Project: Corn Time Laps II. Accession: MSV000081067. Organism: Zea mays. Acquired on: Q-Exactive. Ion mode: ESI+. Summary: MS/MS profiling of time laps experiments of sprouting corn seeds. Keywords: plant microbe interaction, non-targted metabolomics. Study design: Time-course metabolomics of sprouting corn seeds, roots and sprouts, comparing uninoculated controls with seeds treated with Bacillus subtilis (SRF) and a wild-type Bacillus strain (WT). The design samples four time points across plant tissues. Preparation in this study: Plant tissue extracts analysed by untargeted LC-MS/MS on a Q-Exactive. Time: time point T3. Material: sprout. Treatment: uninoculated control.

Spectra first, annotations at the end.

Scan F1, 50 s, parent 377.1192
85.028: 322; 96.044: 354; 124.039: 231; 152.034: 4956 [C7H6NO3+]; 180.029: 9999 [C8H6NO4+]; 198.040: 3049 [C8H8NO5+]
Scan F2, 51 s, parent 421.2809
84.081: 258 [C5H10N+]; 91.054: 170; 112.076: 239 [C6H10NO+]; 112.112: 2683 [C7H14N+]; 119.049: 287 [C8H7O+]; 129.102: 204 [C6H13N2O+]; 129.139: 3503 [C7H17N2+]; 130.086: 2636 [C6H12NO2+]; 147.044: 4580 [C9H7O2+]; 183.149: 226 [C10H19N2O+]; 201.160: 2756 [C10H21N2O2+]; 204.102: 861 [C12H14NO2+]; 218.118: 254 [C13H16NO2+]; 275.176: 595 [C16H23N2O2+]; 275.244: 1151 [C13H31N4O2+]; 347.196: 567 [C19H27N2O4+ loss of C3H10N2]; 404.256: 310 [C22H34N3O4+ loss of NH3]; 421.281: 9999 [C22H37N4O4+ (precursor)]
Scan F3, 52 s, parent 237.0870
84.960: 258; 100.039: 109 [C4H6NO2+]; 112.039: 232 [C5H6NO2+]; 126.055: 258 [C6H8NO2+]; 127.050: 67 [C5H7N2O2+]; 136.039: 520 [C7H6NO2+]; 138.055: 79 [C7H8NO2+ loss of C4H5NO2]; 139.050: 1100 [C6H7N2O2+ loss of C5H6O2]; 166.050: 262 [C8H8NO3+ loss of C3H5NO]; 177.066: 261 [C9H9N2O2+ loss of C2H4O2]; 179.082: 95 [C9H11N2O2+ loss of C2H2O2]; 180.065: 252 [C9H10NO3+ loss of C2H3NO]; 181.097: 72 [C9H13N2O2+ loss of C2O2]; 192.102: 79; 205.061: 110 [C10H9N2O3+ loss of CH4O]; 209.092: 1382 [C10H13N2O3+ loss of CO]; 213.922: 268; 237.087: 9999 [C11H13N2O4+ (precursor)]
Scan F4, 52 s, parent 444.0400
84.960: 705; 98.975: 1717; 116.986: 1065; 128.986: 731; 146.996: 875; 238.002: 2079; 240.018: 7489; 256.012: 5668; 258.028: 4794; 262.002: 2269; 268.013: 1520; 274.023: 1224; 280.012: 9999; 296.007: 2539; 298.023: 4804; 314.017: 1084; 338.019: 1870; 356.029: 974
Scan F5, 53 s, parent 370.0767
95.013: 517 [C5H3O2+]; 110.060: 2566 [C6H8NO+]; 138.055: 9999 [C7H8NO2+]; 141.018: 291; 166.050: 8085 [C8H8NO3+]; 178.050: 767 [C9H8NO3+]; 352.066: 368
Scan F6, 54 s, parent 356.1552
81.034: 1709 [C5H5O+]; 85.029: 7118 [C4H5O2+]; 87.008: 3361 [C3H3O3+]; 97.028: 2785 [C5H5O2+]; 99.044: 1269 [C5H7O2+]; 101.060: 1671 [C5H9O2+]; 105.018: 8412 [C3H5O4+]; 109.028: 2929 [C6H5O2+]; 127.039: 9999 [C6H7O3+]; 138.055: 1655; 145.050: 1742 [C6H9O4+]; 164.043: 718; 166.050: 3442 [C8H8NO3+]; 181.086: 950 [C10H13O3+]; 199.097: 663 [C10H15O4+]; 231.050: 3039; 285.096: 1695 [C13H17O7+ loss of H9NO3]; 303.107: 3945 [C13H19O8+ loss of 2 H2O + NH3]
Scan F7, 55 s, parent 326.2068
85.028: 213; 86.096: 1703 [C5H12N+]; 98.060: 359; 116.071: 2051 [C5H10NO2+]; 126.054: 221; 127.039: 1191 [C6H7O3+]; 145.049: 251; 164.034: 910 [C8H6NO3+]; 183.149: 4855 [C10H19N2O+]; 211.144: 4797 [C11H19N2O2+]; 213.123: 9999 [C10H17N2O3+]; 231.050: 269; 326.206: 1221 [C16H28N3O4+ (precursor)]
Scan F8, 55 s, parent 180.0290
81.034: 1511 [C5H5O+ loss of C3HNO3]; 96.044: 5229 [C5H6NO+ loss of C3O3]; 106.029: 189; 108.044: 343 [C6H6NO+ loss of C2O3]; 109.029: 274 [C6H5O2+ loss of C2HNO2]; 124.039: 755 [C6H6NO2+ loss of C2O2]; 135.031: 693 [C7H5NO2+•]; 152.034: 3418 [C7H6NO3+ loss of CO]; 153.042: 127; 180.029: 9999 [C8H6NO4+ (precursor)]
Scan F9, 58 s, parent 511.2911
76.931: 261; 84.081: 511 [C5H10N+]; 98.096: 1517 [C6H12N+]; 100.076: 1202 [C5H10NO+]; 112.112: 373; 119.049: 404 [C8H7O+]; 120.057: 268; 155.118: 1557 [C8H15N2O+]; 212.131: 363; 214.191: 447 [C11H24N3O+]; 229.202: 469 [C11H25N4O+]; 251.070: 1560 [C16H11O3+]; 265.086: 2527 [C17H13O3+]; 322.145: 410 [C20H20NO3+]; 476.254: 481 [C28H34N3O4+ loss of H2O + NH3]; 493.281: 9999 [C28H37N4O4+ loss of H2O]; 511.291: 4619 [C28H39N4O5+ (precursor)]
Scan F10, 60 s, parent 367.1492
130.065: 1216 [C9H8N+]; 132.081: 509 [C9H10N+]; 144.081: 1587 [C10H10N+]; 146.060: 2907 [C9H8NO+]; 156.081: 2578 [C11H10N+]; 168.081: 637 [C12H10N+]; 170.060: 1484 [C11H8NO+]; 188.071: 5707 [C11H10NO2+]; 202.086: 1573 [C12H12NO2+]; 210.092: 506 [C14H12NO+]; 229.097: 9999 [C13H13N2O2+]; 258.113: 2317 [C15H16NO3+]; 271.110: 543; 276.123: 2397 [C15H18NO4+ loss of C2H5NO3]; 303.134: 606 [C16H19N2O4+ loss of CH2O2 + H2O]; 331.129: 1647; 332.113: 4135 [C17H18NO6+ loss of H2O + NH3]; 349.140: 3064
Scan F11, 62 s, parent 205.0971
118.065: 1012 [C8H8N+ loss of C3H5NO2]; 132.081: 450 [C9H10N+ loss of C2H3NO2]; 144.081: 1327 [C10H10N+ loss of CH3NO2]; 146.060: 8017 [C9H8NO+ loss of C2H5NO]; 159.092: 832 [C10H11N2+ loss of CH2O2]; 170.060: 489 [C11H8NO+ loss of H2O + NH3]; 188.070: 9999 [C11H10NO2+ loss of NH3]
Scan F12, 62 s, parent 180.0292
81.034: 871 [C5H5O+ loss of C3HNO3]; 96.044: 5087 [C5H6NO+ loss of C3O3]; 109.028: 479 [C6H5O2+ loss of C2HNO2]; 124.039: 1506 [C6H6NO2+ loss of C2O2]; 135.032: 424; 152.034: 3466 [C7H6NO3+ loss of CO]; 165.042: 244; 180.029: 9999 [C8H6NO4+ (precursor)]

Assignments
F1 (377.1192): Ion C14H21N2O10+, likely [M+NH4]+ of C14H17NO10; structure open. Estimated probability 0.91.
Ranked candidates for C14H17NO10 [M+NH4]+: TRIBOA-glucoside, O=C1C(OC2OC(CO)C(O)C(O)C2O)Oc2cc(O)ccc2N1O 0.38; Triglochinin, N#CC(OC1OC(CO)C(O)C(O)C1O)=C(C=CC(=O)O)CC(=O)O 0.03; something else 0.59
F2 (421.2809): Ion C22H37N4O4+, likely [M+H]+ of C22H36N4O4; structure open.
F3 (237.0870): The ion is C11H13N2O4+.
F4 (444.0400): Unassigned.
F5 (370.0767): The ion is C15H16NO10+.
F6 (356.1552): The ion is C13H26NO10+.
F7 (326.2068): Ion C16H28N3O4+, likely [M+H]+ of C16H27N3O4; structure open. Likely class: Polypeptides.
Ranked candidates for C16H27N3O4 [M+H]+: Ile-Pro-Pro, CCC(C)C(N)C(=O)N1CCCC1C(=O)N1CCCC1C(=O)O 0.47; Leu-Pro-Pro, CC(C)CC(N)C(=O)N1CCCC1C(=O)N1CCCC1C(=O)O 0.32; something else 0.21
F8 (180.0290): The ion is C8H6NO4+.
Ranked candidates for C8H5NO4 [M+H]+: 7-hydroxy-4H-1,4-benzoxazine-2,3-dione, O=c1[nH]c2ccc(O)cc2oc1=O 0.28; something else 0.72
F9 (511.2911): Ion C28H39N4O5+, likely [M+H]+ of C28H38N4O5; structure open. Estimated probability 0.96.
F10 (367.1492): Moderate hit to 1-beta-D-Glucopyranosyl-L-tryptophan, NC(Cc1cn(C2OC(CO)C(O)C(O)C2O)c2ccccc12)C(=O)O; C17H22N2O7 as [M+H]+. The formula is firmer than the structure.
F11 (205.0971): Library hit: Tryptophan; C11H12N2O2; [M+H]+; NC(Cc1c[nH]c2ccccc12)C(=O)O. The isomer O=C(O)CNCc1c[nH]c2ccccc12 fits about as well.
F12 (180.0292): The ion is C8H6NO4+.
